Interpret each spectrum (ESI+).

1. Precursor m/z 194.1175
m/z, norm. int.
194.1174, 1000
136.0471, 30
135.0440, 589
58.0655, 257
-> C11H16NO2+; most likely C11H15NO2 as [M+H]+. No structure assigned. Observed at 1.3 min.
Peaks:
- m/z 194.1174 precursor
- m/z 135.0440 C8H7O2+
- m/z 58.0655 C3H8N+
Chance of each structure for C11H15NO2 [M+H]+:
- 1,3-Benzodioxolylbutanamine, CCC(N)Cc1ccc2c(c1)OCO2: 27%
- 3-[[ethyl(methyl)amino]methyl]benzoic acid, CCN(C)Cc1cccc(C(=O)O)c1: 5%
- none of these: 68%

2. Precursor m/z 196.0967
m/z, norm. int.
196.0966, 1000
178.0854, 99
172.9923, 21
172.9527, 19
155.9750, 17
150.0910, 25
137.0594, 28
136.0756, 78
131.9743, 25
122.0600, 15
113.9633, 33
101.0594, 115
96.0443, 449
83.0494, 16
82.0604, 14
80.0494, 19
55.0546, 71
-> Composition C10H14NO3+; not identified further. Observed at 0.5 min.
Peaks:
- m/z 196.0966 precursor
- m/z 178.0854 C10H12NO2+
- m/z 150.0910 C9H12NO+
- m/z 137.0594 C8H9O2+
- m/z 136.0756 C8H10NO+
- m/z 101.0594 C5H9O2+
- m/z 96.0443 C5H6NO+
- m/z 80.0494 C5H6N+
- m/z 55.0546 C4H7+
Chance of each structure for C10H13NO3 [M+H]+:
- 5-(4-oxo-1-pyridinyl)pentanoic acid, O=C(O)CCCCn1ccc(=O)cc1: 14%
- O=C([O-])CCCC[n+]1cccc(O)c1 (in silico): 4%
- none of these: 82%

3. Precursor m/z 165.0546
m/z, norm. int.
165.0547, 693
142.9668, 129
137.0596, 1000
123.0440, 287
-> Composition C9H9O3+; not identified further. Observed at 1.3 min.
Peaks:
- m/z 165.0547 precursor
- m/z 137.0596 C8H9O2+
- m/z 123.0440 C7H7O2+

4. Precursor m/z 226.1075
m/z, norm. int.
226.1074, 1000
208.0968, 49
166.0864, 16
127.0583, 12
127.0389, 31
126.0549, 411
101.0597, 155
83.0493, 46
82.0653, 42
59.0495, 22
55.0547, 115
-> C11H16NO4+; most likely C11H15NO4 as [M+H]+. No structure assigned. Observed at 0.7 min.
Peaks:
- m/z 226.1074 precursor
- m/z 208.0968 C11H14NO3+
- m/z 127.0389 C6H7O3+
- m/z 126.0549 C6H8NO2+
- m/z 101.0597 C5H9O2+
- m/z 83.0493 C5H7O+
- m/z 82.0653 C5H8N+
- m/z 59.0495 C3H7O+
- m/z 55.0547 C4H7+
Chance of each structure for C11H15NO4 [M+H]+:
- 5-(3-hydroxy-2-methyl-4-oxo-1-pyridinyl)pentanoic acid, Cc1c(O)c(=O)ccn1CCCCC(=O)O: 17%
- Cc1cc(O)cc(=O)n1CCCCC(=O)O (in silico): 6%
- none of these: 77%

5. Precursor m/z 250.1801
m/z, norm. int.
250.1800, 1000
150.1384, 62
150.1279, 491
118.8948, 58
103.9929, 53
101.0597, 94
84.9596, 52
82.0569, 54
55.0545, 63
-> Composition C15H24NO2+; not identified further. Observed at 3.1 min.
Peaks:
- m/z 250.1800 precursor
- m/z 150.1279 C10H16N+
- m/z 101.0597 C5H9O2+
- m/z 55.0545 C4H7+

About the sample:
Species: Rattus
MS platform: Q Exactive
Preparation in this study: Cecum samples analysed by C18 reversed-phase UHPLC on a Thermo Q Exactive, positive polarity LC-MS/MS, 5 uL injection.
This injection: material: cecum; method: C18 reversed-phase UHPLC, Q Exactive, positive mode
Dataset: SEED - Rat Cecum
Repository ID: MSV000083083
